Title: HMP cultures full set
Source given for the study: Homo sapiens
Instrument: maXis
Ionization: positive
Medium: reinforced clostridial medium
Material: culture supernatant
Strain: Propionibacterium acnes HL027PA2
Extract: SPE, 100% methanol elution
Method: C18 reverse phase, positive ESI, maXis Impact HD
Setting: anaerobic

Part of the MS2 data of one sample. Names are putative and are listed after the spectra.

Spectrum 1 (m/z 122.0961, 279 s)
105.0695|100 C8H9+; 106.0724|12; 79.0532|8 C6H7+; 100.9390|5; 99.9454|4
Spectrum 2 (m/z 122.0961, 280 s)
105.0688|100 C8H9+; 122.0959|45 C8H12N+ (precursor); 103.0581|11; 98.9290|7; 106.0835|4
Spectrum 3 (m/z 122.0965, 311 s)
105.0691|100 C8H9+; 122.0954|55 C8H12N+ (precursor); 79.0549|16 C6H7+; 107.0224|6; 106.0685|5;
113.9664|4
Spectrum 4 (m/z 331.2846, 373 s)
239.2378|100 C16H31O+; 95.0842|100 C7H11+; 313.2733|82 C19H37O3+; 83.0842|52 C6H11+; 81.0704|37 C6H9+;
85.1011|32 C6H13+; 99.1155|28 C7H15+; 257.2486|25 C16H33O2+; 258.2514|24; 109.0997|23 C8H13+;
314.2686|18; 97.0997|17 C7H13+; 123.1116|14; 160.1122|14
Spectrum 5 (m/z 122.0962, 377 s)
105.0694|100 C8H9+; 122.0948|28 C8H12N+ (precursor); 79.0591|10; 94.0660|6 C6H8N+; 106.0755|5;
106.8651|3
Spectrum 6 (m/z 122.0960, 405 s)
105.0685|100 C8H9+; 122.0950|47 C8H12N+ (precursor); 101.0082|10; 107.0755|9; 105.0167|5
Spectrum 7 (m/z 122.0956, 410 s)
105.0691|100 C8H9+; 122.0967|34 C8H12N+ (precursor); 95.0833|6; 116.9721|5
Spectrum 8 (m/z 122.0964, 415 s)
105.0695|100 C8H9+; 122.0962|35 C8H12N+ (precursor); 106.0773|10; 77.0370|7; 107.0138|7;
98.9452|6; 79.0527|5; 103.0544|5

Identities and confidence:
1 (122.0961): Composition C8H12N+; not identified further. Class: Benzene and substituted derivatives.
2 (122.0961): Composition C8H12N+; not identified further.
3 (122.0965): Composition C8H12N+; not identified further. Class: Benzene and substituted derivatives.
4 (331.2846): Tentative: MG 16:0 (C19H38O4, [M+H]+). The isomer Ceratodictyol fits about as well. (monoacylglycerol)
5 (122.0962): Composition C8H12N+; not identified further. Class: Benzene and substituted derivatives.
6 (122.0960): Composition C8H12N+; not identified further.
7 (122.0956): Composition C8H12N+; not identified further.
8 (122.0964): Composition C8H12N+; not identified further. Class: Benzene and substituted derivatives.
